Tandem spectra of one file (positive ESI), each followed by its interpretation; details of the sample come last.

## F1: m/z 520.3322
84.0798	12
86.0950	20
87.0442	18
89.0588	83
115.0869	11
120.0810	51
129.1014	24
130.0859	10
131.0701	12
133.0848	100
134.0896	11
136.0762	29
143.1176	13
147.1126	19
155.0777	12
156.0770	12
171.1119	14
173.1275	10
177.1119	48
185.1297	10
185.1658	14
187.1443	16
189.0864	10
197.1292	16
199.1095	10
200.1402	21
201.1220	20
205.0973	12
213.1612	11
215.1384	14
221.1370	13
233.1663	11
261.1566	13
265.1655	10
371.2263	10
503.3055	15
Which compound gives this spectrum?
The ion is C22H50NO12+. Likely class: Organooxygen compounds. Confidence 0.93. Retention 116 s.
Peak assignments: 87.0442 = C4H7O2+ | 89.0588 = C4H9O2+ | 131.0701 = C6H11O3+ | 133.0848 = C6H13O3+ | 177.1119 = C8H17O4+ | 221.1370 = C10H21O5+ | 371.2263 = C16H35O9+ | 503.3055 = C22H47O12+

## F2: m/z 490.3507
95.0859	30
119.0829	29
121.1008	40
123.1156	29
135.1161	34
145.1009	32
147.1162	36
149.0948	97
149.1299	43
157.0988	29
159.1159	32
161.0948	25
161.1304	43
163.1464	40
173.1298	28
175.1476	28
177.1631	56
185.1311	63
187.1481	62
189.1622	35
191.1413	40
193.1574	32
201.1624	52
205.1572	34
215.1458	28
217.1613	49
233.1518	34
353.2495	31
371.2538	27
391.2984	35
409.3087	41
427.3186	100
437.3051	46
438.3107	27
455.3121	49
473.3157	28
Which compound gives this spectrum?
C29H48NO5+; most likely C29H44O5 as [M+NH4]+. No structure assigned. Confidence 0.92. Retention 173 s.
Peak assignments: 95.0859 = C7H11+ | 121.1008 = C9H13+ | 123.1156 = C9H15+ | 135.1161 = C10H15+ | 145.1009 = C11H13+ | 147.1162 = C11H15+ | 149.0948 = C10H13O+ | 159.1159 = C12H15+ | 161.0948 = C11H13O+ | 175.1476 = C13H19+ | 177.1631 = C13H21+ | 185.1311 = C14H17+ | 187.1481 = C14H19+ | 189.1622 = C14H21+ | 193.1574 = C13H21O+ | 201.1624 = C15H21+ | 205.1572 = C14H21O+ | 233.1518 = C15H21O2+ | 391.2984 = C28H39O+ | 409.3087 = C28H41O2+ | 427.3186 = C28H43O3+ | 438.3107 = C29H42O3+• | 455.3121 = C29H43O4+

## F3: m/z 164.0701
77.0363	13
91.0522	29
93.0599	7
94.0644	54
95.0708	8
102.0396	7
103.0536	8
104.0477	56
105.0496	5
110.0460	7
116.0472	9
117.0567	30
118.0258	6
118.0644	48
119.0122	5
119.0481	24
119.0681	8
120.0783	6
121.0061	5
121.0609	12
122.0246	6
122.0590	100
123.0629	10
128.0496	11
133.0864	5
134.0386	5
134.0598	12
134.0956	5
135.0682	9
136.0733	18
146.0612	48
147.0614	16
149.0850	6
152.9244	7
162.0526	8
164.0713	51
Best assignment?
The ion is C9H10NO2+. Another ion of the same compound would help confirm this. Confidence 0.97. Retention 118 s.
Peak assignments: 94.0644 = C6H8N+ | 103.0536 = C8H7+ | 117.0567 = C8H7N+• | 118.0644 = C8H8N+ | 119.0481 = C8H7O+ | 122.0590 = C7H8NO+ | 128.0496 = C9H6N+ | 134.0598 = C8H8NO+ | 164.0713 = precursor

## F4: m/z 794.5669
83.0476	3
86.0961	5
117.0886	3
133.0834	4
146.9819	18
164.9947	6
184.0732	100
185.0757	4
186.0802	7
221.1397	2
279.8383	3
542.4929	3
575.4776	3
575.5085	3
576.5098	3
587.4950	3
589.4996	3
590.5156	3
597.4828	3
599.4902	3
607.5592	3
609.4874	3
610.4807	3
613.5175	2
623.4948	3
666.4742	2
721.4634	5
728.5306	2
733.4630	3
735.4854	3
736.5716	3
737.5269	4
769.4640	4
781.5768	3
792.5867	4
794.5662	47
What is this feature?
C45H81NO8P+; most likely C45H80NO8P as [M+H]+. No structure assigned. Likely class: Glycerophospholipids. Confidence 0.96. Retention 324 s.
Peak assignments: 86.0961 = C5H12N+ | 164.9947 = C4H6O5P+ | 184.0732 = C5H15NO4P+ | 794.5662 = precursor

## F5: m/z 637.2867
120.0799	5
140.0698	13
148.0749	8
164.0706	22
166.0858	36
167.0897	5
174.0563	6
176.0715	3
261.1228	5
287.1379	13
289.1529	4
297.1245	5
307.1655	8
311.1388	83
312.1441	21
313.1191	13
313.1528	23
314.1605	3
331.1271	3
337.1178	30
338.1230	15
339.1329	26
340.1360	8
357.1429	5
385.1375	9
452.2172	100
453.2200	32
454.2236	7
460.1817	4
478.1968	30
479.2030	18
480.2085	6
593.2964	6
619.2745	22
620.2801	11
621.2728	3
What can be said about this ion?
C33H41N4O9+; most likely C33H40N4O9 as [M+H]+. No structure assigned. Confidence 0.94. Retention 121 s.
Candidates for C33H40N4O9 [M+H]+, with the chance of each: 0.06 CC1=C(CCC(=O)O)C(=Cc2[nH]c(CC3NC(=O)C(C(O)CO)=C3C)c(C)c2CCC(=O)O)N=C1C=C1NC(=O)C(C)=C1CCO (in silico) | 0.04 Cc1c(C=O)[nH]c(Cc2[nH]c3c(c2C)C(=O)C(C(=O)O)C3c2[nH]c(CC3NC(=O)C(CO)C3C)c(C)c2CCC(=O)O)c1CCO (in silico) | 0.90 something else
Peak assignments: 120.0799 = C8H10N+ | 140.0698 = C7H10NO2+ | 148.0749 = C9H10NO+ | 164.0706 = C9H10NO2+ | 166.0858 = C9H12NO2+ | 261.1228 = C14H17N2O3+ | 287.1379 = C16H19N2O3+ | 289.1529 = C16H21N2O3+ | 311.1388 = C18H19N2O3+ | 313.1191 = C20H15N3O+• | 313.1528 = C18H21N2O3+ | 337.1178 = C19H17N2O4+ | 338.1230 = C16H20NO7+ | 339.1329 = C19H19N2O4+ | 357.1429 = C19H21N2O5+ | 385.1375 = C20H21N2O6+ | 452.2172 = C25H30N3O5+ | 593.2964 = C32H41N4O7+ | 619.2745 = C33H39N4O8+

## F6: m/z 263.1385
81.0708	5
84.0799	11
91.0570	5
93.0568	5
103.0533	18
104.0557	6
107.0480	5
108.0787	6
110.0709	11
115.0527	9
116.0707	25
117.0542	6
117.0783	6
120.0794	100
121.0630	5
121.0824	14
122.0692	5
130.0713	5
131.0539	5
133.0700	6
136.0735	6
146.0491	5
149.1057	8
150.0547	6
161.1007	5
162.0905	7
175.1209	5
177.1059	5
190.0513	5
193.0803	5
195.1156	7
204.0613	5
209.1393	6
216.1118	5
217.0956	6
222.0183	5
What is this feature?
C14H19N2O3+; most likely C14H18N2O3 as [M+H]+. No structure assigned. Likely class: Carboxylic acids and derivatives. Confidence 0.92. Retention 112 s.
Peak assignments: 84.0799 = C5H10N+ | 103.0533 = C8H7+ | 107.0480 = C7H7O+ | 116.0707 = C5H10NO2+ | 117.0542 = C5H9O3+ | 120.0794 = C8H10N+ | 149.1057 = C9H13N2+ | 150.0547 = C8H8NO2+ | 162.0905 = C10H12NO+ | 217.0956 = C12H13N2O2+

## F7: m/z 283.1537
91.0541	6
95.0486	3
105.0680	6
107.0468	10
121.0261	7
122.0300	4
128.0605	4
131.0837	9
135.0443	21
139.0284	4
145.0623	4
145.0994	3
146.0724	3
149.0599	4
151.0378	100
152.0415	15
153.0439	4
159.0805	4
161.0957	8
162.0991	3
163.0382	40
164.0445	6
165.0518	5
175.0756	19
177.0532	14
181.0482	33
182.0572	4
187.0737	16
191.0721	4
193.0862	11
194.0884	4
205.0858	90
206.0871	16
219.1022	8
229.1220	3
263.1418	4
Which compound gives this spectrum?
C15H23O5+; most likely C15H22O5 as [M+H]+. No structure assigned. Confidence 0.90. Retention 137 s.
Peak assignments: 91.0541 = C7H7+ | 135.0443 = C8H7O2+ | 149.0599 = C9H9O2+ | 151.0378 = C8H7O3+ | 161.0957 = C11H13O+ | 181.0482 = C9H9O4+ | 187.0737 = C12H11O2+ | 205.0858 = C12H13O3+

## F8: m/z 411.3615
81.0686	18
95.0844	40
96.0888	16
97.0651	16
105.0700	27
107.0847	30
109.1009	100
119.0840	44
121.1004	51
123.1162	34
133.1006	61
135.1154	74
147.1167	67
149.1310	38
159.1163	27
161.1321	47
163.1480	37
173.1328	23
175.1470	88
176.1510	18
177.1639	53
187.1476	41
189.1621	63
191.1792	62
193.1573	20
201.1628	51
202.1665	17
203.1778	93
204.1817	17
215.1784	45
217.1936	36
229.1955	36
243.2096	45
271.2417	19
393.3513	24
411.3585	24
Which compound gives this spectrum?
The ion is C29H47O+. Likely class: Prenol lipids. Confidence 1.00. Retention 342 s.
Peak assignments: 81.0686 = C6H9+ | 95.0844 = C7H11+ | 97.0651 = C6H9O+ | 105.0700 = C8H9+ | 107.0847 = C8H11+ | 109.1009 = C8H13+ | 121.1004 = C9H13+ | 123.1162 = C9H15+ | 133.1006 = C10H13+ | 135.1154 = C10H15+ | 147.1167 = C11H15+ | 149.1310 = C11H17+ | 159.1163 = C12H15+ | 161.1321 = C12H17+ | 163.1480 = C12H19+ | 175.1470 = C13H19+ | 177.1639 = C13H21+ | 187.1476 = C14H19+ | 189.1621 = C14H21+ | 191.1792 = C14H23+ | 193.1573 = C13H21O+ | 201.1628 = C15H21+ | 203.1778 = C15H23+ | 215.1784 = C16H23+ | 217.1936 = C16H25+ | 243.2096 = C18H27+ | 271.2417 = C20H31+ | 393.3513 = C29H45+ | 411.3585 = precursor

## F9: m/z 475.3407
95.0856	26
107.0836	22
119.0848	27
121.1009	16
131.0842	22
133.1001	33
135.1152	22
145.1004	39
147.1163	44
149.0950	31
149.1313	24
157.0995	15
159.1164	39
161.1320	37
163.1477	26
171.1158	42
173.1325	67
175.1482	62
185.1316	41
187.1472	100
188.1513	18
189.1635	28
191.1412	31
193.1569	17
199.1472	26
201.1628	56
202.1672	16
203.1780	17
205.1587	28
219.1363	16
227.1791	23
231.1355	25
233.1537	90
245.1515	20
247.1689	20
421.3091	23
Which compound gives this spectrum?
C29H47O5+; most likely C29H46O5 as [M+H]+. No structure assigned. Confidence 0.92. Retention 160 s.
Peak assignments: 95.0856 = C7H11+ | 119.0848 = C9H11+ | 121.1009 = C9H13+ | 131.0842 = C10H11+ | 133.1001 = C10H13+ | 145.1004 = C11H13+ | 147.1163 = C11H15+ | 149.0950 = C10H13O+ | 149.1313 = C11H17+ | 159.1164 = C12H15+ | 161.1320 = C12H17+ | 163.1477 = C12H19+ | 171.1158 = C13H15+ | 173.1325 = C13H17+ | 175.1482 = C13H19+ | 185.1316 = C14H17+ | 187.1472 = C14H19+ | 189.1635 = C14H21+ | 199.1472 = C15H19+ | 201.1628 = C15H21+ | 203.1780 = C15H23+ | 205.1587 = C14H21O+ | 219.1363 = C14H19O2+ | 227.1791 = C17H23+ | 247.1689 = C16H23O2+ | 421.3091 = C29H41O2+

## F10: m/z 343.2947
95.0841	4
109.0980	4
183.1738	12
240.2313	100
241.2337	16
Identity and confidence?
The ion is C19H39N2O3+. Likely class: Carboxylic acids and derivatives. Confidence 1.00. Retention 157 s.
Peak assignments: 183.1738 = C12H23O+ | 240.2313 = C15H30NO+

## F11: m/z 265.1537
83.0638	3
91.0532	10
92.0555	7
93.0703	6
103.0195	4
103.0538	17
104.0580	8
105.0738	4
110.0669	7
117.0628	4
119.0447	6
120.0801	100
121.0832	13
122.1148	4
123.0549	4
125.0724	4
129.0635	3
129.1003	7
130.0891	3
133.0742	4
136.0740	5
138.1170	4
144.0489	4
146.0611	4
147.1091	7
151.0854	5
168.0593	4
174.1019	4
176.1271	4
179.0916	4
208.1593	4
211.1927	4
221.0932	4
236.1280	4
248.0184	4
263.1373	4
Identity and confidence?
C14H21N2O3+; most likely C14H20N2O3 as [M+H]+. No structure assigned. Confidence 0.90. Retention 100 s.
Peak assignments: 91.0532 = C7H7+ | 93.0703 = C7H9+ | 103.0538 = C8H7+ | 119.0447 = C3H7N2O3+ | 120.0801 = C8H10N+ | 123.0549 = C6H7N2O+ | 151.0854 = C8H11N2O+

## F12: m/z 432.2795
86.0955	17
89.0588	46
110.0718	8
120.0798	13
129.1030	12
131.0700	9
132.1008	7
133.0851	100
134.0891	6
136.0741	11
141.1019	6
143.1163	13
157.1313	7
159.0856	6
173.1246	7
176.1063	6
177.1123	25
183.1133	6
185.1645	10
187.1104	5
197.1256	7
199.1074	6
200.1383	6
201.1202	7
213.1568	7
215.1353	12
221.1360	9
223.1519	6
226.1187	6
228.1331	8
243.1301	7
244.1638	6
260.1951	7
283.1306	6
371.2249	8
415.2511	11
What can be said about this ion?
The ion is C18H42NO10+. Confidence 0.97. Retention 112 s.
Peak assignments: 86.0955 = C5H12N+ | 89.0588 = C4H9O2+ | 120.0798 = C8H10N+ | 131.0700 = C6H11O3+ | 132.1008 = C6H14NO2+ | 133.0851 = C6H13O3+ | 176.1063 = C11H14NO+ | 177.1123 = C8H17O4+ | 187.1104 = C13H15O+ | 371.2249 = C16H35O9+ | 415.2511 = C18H39O10+

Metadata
Organism or sample type: Mus musculus
Mass spectrometer: impact
Study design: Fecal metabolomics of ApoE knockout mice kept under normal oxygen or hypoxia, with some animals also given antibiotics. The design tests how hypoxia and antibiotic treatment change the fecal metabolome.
Genotype: ApoE knockout
Material: feces
Data set: ApoE-Knockout Mice Hypoxia Antibiotics
Keywords: Fecal, Mouse, Hypoxia
